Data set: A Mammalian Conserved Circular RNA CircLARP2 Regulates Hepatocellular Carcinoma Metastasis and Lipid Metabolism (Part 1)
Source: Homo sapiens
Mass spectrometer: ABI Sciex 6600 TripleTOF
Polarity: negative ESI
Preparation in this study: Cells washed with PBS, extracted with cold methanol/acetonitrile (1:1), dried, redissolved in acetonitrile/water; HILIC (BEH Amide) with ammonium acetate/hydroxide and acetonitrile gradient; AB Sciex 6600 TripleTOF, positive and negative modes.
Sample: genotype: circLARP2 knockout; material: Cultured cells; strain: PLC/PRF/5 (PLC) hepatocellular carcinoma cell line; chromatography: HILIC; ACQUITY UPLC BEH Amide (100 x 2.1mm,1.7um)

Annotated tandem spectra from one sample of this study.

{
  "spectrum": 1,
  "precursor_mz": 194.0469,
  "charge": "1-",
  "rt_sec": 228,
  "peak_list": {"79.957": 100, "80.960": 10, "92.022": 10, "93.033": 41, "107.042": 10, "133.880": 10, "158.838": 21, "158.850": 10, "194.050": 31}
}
Composition C6H12NO4S-; not identified further. Estimated probability 0.92.
Peaks: 93.033 = C6H5O-; 194.050 = C6H12NO4S- precursor

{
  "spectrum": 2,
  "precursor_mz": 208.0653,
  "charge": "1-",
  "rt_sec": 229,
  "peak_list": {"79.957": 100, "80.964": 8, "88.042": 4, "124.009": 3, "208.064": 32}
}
C7H14NO4S-; most likely C7H15NO4S as [M-H]-. No structure assigned. Estimated probability 0.99.
Peaks: 80.964 = HO3S-; 208.064 = C7H14NO4S- precursor

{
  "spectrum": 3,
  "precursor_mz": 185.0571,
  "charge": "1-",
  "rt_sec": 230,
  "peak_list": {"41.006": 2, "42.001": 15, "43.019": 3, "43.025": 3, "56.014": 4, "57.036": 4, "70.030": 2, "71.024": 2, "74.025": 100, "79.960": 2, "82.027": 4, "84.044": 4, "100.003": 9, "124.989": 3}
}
Composition C7H9N2O4-; not identified further. Class: Carboxylic acids and derivatives. Estimated probability 0.98.
Peaks: 56.014 = C2H2NO-; 57.036 = C3H5O-; 74.025 = C2H4NO2-; 84.044 = C4H6NO-; 100.003 = C3H2NO3-

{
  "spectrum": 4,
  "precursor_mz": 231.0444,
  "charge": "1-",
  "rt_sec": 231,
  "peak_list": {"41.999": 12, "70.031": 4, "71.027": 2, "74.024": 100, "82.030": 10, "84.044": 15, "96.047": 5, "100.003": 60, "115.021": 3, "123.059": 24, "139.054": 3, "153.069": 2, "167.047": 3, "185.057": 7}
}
C8H11N2O4S-; most likely C8H12N2O4S as [M-H]-. No structure assigned. Estimated probability 0.96.
Peaks: 41.999 = CNO-; 74.024 = C2H4NO2-; 82.030 = C4H4NO-; 84.044 = C4H6NO-; 100.003 = C3H2NO3-; 185.057 = C7H9N2O4-

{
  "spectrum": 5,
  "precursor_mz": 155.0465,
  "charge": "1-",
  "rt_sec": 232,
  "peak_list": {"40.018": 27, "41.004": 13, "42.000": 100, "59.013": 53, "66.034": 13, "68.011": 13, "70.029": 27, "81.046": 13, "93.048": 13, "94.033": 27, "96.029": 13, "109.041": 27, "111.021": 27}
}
Ion formula probably C6H7N2O3-. Estimated probability 0.87.
Peaks: 40.018 = C2H2N-; 41.004 = C2HO-; 42.000 = CNO-; 59.013 = C2H3O2-; 66.034 = C4H4N-; 70.029 = C3H4NO-; 81.046 = C4H5N2-; 109.041 = C5H5N2O-; 111.021 = C4H3N2O2-

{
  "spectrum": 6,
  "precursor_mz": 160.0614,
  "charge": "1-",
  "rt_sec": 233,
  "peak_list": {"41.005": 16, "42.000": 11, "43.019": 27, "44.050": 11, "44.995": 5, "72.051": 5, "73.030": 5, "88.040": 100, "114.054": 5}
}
Composition C6H10NO4-; not identified further. Class: Carboxylic acids and derivatives. Estimated probability 1.00.
Peaks: 42.000 = CNO-; 43.019 = C2H3O-; 44.050 = C2H6N-; 73.030 = C3H5O2-; 88.040 = C3H6NO2-

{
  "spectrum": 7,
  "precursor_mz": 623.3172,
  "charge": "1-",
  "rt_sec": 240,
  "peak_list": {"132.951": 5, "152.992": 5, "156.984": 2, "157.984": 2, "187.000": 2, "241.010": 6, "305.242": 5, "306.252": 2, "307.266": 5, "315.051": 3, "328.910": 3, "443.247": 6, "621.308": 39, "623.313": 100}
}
Level 3: LPI 20:2 | C29H53O12P | [M-H]-.
Peaks: 241.010 = C6H10O8P-; 315.051 = C16H11O7-

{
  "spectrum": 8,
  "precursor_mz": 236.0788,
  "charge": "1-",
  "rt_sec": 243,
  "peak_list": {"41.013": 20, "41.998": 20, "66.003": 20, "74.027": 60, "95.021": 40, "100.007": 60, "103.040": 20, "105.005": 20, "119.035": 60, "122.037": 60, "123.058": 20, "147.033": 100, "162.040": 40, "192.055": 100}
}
Composition C9H10N5O3-; not identified further. Class: Pteridines and derivatives. Estimated probability 0.96.
Peaks: 41.998 = CNO-; 103.040 = C4H7O3-; 119.035 = C5H3N4-

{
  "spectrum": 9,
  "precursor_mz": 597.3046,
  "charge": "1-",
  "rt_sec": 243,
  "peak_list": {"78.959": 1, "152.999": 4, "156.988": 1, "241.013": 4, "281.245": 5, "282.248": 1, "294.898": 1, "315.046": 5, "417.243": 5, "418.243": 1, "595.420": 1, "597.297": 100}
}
[M-H]- of LPI 18:1, C27H51O12P (rule-based lipid annotation).
Peaks: 78.959 = O3P-; 281.245 = C18H33O2-; 417.243 = C21H38O6P-; 597.297 = C27H50O12P- precursor

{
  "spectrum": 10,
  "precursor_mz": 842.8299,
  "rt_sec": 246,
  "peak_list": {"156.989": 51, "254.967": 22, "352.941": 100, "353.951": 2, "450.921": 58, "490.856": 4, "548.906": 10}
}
Unassigned.

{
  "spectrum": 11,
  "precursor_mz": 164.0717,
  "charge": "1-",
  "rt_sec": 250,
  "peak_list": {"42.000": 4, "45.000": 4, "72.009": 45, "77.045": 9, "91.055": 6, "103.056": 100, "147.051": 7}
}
Composition C9H10NO2-; not identified further. Class: Carboxylic acids and derivatives. Estimated probability 1.00.
Peaks: 72.009 = C2H2NO2-; 91.055 = C7H7-; 103.056 = C8H7-

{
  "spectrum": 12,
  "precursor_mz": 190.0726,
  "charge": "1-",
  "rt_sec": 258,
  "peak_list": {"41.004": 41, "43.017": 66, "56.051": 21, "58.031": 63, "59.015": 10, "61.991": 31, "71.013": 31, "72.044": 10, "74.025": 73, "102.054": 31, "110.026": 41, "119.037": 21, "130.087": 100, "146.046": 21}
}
Composition C7H12NO5-; not identified further. Class: Carboxylic acids and derivatives. Estimated probability 0.99.
Peaks: 41.004 = C2HO-; 56.051 = C3H6N-; 59.015 = C2H3O2-; 71.013 = C3H3O2-; 72.044 = C3H6NO-; 74.025 = C2H4NO2-; 146.046 = C5H8NO4-

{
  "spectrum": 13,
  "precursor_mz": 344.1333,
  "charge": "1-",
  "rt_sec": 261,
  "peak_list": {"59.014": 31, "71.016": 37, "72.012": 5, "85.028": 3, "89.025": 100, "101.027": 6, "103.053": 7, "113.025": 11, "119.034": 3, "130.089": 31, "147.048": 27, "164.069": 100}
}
Composition C15H22NO8-; not identified further. Estimated probability 0.97.
Candidates for C15H23NO8 [M-H]-, with the chance of each: NC(Cc1ccccc1)C(=O)OC(O)C(O)C(O)C(O)C(O)CO 0.34; O=C(O)C(Cc1ccccc1)NC(O)C(O)C(O)C(O)C(O)CO 0.08; something else 0.58
Peaks: 59.014 = C2H3O2-; 89.025 = C3H5O3-; 113.025 = C5H5O3-

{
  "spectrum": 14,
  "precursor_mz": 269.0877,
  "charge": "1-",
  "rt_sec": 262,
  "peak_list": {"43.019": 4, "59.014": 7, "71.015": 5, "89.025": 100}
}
Composition C9H17O9-; not identified further. Estimated probability 0.99.
Peaks: 59.014 = C2H3O2-; 71.015 = C3H3O2-; 89.025 = C3H5O3-

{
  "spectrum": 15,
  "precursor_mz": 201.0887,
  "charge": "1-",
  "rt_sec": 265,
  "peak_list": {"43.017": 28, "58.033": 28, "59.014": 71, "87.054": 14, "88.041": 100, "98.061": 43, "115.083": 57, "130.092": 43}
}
C8H13N2O4-; most likely C8H14N2O4 as [M-H]-. No structure assigned. Class: Carboxylic acids and derivatives. Estimated probability 0.94.
Candidates for C8H14N2O4 [M-H]-, with the chance of each: 2-[[(2S)-2-acetamidopropanoyl]amino]propanoic acid, CC(=O)NC(C)C(=O)NC(C)C(=O)O 0.41; 2-[acetyl-[(2S)-2-aminopropanoyl]amino]propanoic acid, CC(=O)N(C(=O)C(C)N)C(C)C(=O)O 0.21; something else 0.38
Peaks: 43.017 = C2H3O-; 59.014 = C2H3O2-; 88.041 = C3H6NO2-; 98.061 = C5H8NO-

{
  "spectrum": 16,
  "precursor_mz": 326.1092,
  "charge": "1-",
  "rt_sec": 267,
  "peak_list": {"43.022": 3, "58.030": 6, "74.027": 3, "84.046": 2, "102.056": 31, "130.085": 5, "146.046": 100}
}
Composition C11H20NO10-; not identified further. Another ion of the same compound would help confirm this. Estimated probability 0.97.
Peaks: 58.030 = C2H4NO-; 102.056 = C4H8NO2-; 146.046 = C5H8NO4-

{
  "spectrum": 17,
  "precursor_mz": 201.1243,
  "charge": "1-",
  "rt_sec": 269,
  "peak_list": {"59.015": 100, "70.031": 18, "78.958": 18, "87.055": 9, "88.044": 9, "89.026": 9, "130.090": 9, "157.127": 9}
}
Composition C9H17N2O3-; not identified further. Estimated probability 0.93.
Peaks: 59.015 = C2H3O2-; 70.031 = C3H4NO-; 87.055 = C3H7N2O-

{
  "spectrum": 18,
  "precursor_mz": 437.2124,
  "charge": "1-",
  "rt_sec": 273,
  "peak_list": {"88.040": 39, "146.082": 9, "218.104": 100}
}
Composition C18H33N2O10-; not identified further. Class: Organooxygen compounds. Estimated probability 1.00.
Peaks: 88.040 = C3H6NO2-; 146.082 = C6H12NO3-; 218.104 = C9H16NO5-

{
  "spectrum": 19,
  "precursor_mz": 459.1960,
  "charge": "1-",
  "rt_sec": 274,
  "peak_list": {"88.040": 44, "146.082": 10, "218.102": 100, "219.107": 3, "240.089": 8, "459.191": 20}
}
Composition C18H32N2NaO10-; not identified further. Another ion of the same compound would help confirm this. Estimated probability 0.98.
Peaks: 88.040 = C3H6NO2-; 146.082 = C6H12NO3-; 240.089 = C11H14NO5-; 459.191 = C18H32N2NaO10- precursor

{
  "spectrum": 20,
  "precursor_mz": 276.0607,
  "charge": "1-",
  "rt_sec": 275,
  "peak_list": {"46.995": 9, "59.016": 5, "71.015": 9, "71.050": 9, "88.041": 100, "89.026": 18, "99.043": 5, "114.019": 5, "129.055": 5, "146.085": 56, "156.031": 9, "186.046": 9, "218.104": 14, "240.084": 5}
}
Composition C9H16ClNNaO5-; not identified further. Another ion of the same compound would help confirm this. Estimated probability 0.97.
Peaks: 71.015 = C3H3O2-; 71.050 = C4H7O-; 88.041 = C3H6NO2-; 99.043 = C3H8NaO2-; 114.019 = C4H4NO3-; 129.055 = C6H9O3-; 218.104 = C9H16NO5-; 240.084 = C9H15NNaO5-

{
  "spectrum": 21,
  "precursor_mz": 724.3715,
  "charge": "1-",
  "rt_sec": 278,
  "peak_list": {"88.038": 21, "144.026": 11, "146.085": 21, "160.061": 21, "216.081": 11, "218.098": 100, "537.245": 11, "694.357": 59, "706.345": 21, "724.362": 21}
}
C41H48F2N7O3- fits the precursor and fragments; [M-H]- of C41H49F2N7O3. Structure not assigned.

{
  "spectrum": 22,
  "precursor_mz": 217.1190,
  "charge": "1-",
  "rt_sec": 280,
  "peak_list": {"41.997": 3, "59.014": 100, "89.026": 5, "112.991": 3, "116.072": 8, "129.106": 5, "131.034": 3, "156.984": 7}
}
Composition C9H17N2O4-; not identified further. Estimated probability 0.99.
Peaks: 59.014 = C2H3O2-; 116.072 = C5H10NO2-

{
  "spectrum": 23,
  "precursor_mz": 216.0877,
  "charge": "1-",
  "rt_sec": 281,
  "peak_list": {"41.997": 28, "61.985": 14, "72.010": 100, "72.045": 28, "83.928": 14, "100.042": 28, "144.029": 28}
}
Composition C9H14NO5-; not identified further. Estimated probability 0.96.
Peaks: 41.997 = CNO-; 72.010 = C2H2NO2-; 72.045 = C3H6NO-; 144.029 = C5H6NO4-

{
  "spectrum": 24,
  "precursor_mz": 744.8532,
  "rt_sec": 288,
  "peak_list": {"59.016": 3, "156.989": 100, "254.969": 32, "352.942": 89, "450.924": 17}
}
No annotation.

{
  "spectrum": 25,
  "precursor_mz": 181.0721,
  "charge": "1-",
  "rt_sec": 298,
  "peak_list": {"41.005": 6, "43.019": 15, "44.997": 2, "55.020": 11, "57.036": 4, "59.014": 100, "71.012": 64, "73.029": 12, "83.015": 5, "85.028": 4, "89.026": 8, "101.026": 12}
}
Level 3: C6H14O6 | [M-H]- | Mannitol or isomer | OCC(O)C(O)C(O)C(O)CO.
Peaks: 43.019 = C2H3O-; 44.997 = CHO2-; 55.020 = C3H3O-; 57.036 = C3H5O-; 59.014 = C2H3O2-; 71.012 = C3H3O2-; 73.029 = C3H5O2-; 85.028 = C4H5O2-

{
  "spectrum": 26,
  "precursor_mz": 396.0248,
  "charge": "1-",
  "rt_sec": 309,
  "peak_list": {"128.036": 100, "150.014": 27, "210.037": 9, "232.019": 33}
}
The ion is best explained as C16H9F3N3O4S-.

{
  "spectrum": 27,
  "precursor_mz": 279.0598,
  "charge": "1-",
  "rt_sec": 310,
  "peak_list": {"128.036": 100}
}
Composition C10H12N2NaO6-; not identified further. Another ion of the same compound would help confirm this. Estimated probability 0.92.
Peaks: 128.036 = C5H6NO3-

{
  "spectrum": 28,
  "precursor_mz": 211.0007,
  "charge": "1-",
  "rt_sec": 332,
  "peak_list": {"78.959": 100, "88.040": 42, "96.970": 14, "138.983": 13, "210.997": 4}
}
C5H8O7P-; most likely C5H9O7P as [M-H]-. No structure assigned. Estimated probability 0.97.
Peaks: 78.959 = O3P-; 96.970 = H2O4P-

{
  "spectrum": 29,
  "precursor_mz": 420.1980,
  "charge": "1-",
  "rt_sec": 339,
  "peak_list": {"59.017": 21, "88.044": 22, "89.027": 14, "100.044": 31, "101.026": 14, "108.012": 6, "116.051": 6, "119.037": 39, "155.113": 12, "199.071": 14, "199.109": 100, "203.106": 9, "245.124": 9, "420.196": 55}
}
C17H30N3O9-; most likely C17H31N3O9 as [M-H]-. No structure assigned. Estimated probability 0.91.
Candidates for C17H31N3O9 [M-H]-, with the chance of each: CC(=O)NC1C(OC(C)C(NC(=O)C(N)C(C)C)C(=O)O)OC(CO)C(O)C1O (in silico) 0.07; CC(=O)NC1C(OC(C)C(N)C(=O)NC(C(=O)O)C(C)C)OC(CO)C(O)C1O (in silico) 0.05; something else 0.88
Peaks: 116.051 = C8H6N-; 199.071 = C8H11N2O4-; 199.109 = C9H15N2O3-; 203.106 = C13H15O2-; 420.196 = C17H30N3O9- precursor

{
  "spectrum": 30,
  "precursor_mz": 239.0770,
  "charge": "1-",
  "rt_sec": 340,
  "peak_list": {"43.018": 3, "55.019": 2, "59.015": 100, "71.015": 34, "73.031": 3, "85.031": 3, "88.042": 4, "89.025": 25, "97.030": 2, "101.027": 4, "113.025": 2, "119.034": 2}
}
Composition C8H15O8-; not identified further. Estimated probability 0.99.
Candidates for C8H16O8 [M-H]-, with the chance of each: 2-(2,2-dihydroxyethoxy)-6-(hydroxymethyl)oxane-3,4,5-triol, OCC1OC(OCC(O)O)C(O)C(O)C1O 0.11; glycero-galacto-Octulose, OCC(O)C1OC(O)(CO)C(O)C(O)C1O 0.06; 2-(1,2-dihydroxyethoxy)-6-(hydroxymethyl)oxane-3,4,5-triol, OCC(O)OC1OC(CO)C(O)C(O)C1O 0.05; 6-(1,2,3-trihydroxypropyl)oxane-2,3,4,5-tetrol, OCC(O)C(O)C1OC(O)C(O)C(O)C1O 0.04; something else 0.74
Peaks: 59.015 = C2H3O2-; 71.015 = C3H3O2-; 89.025 = C3H5O3-
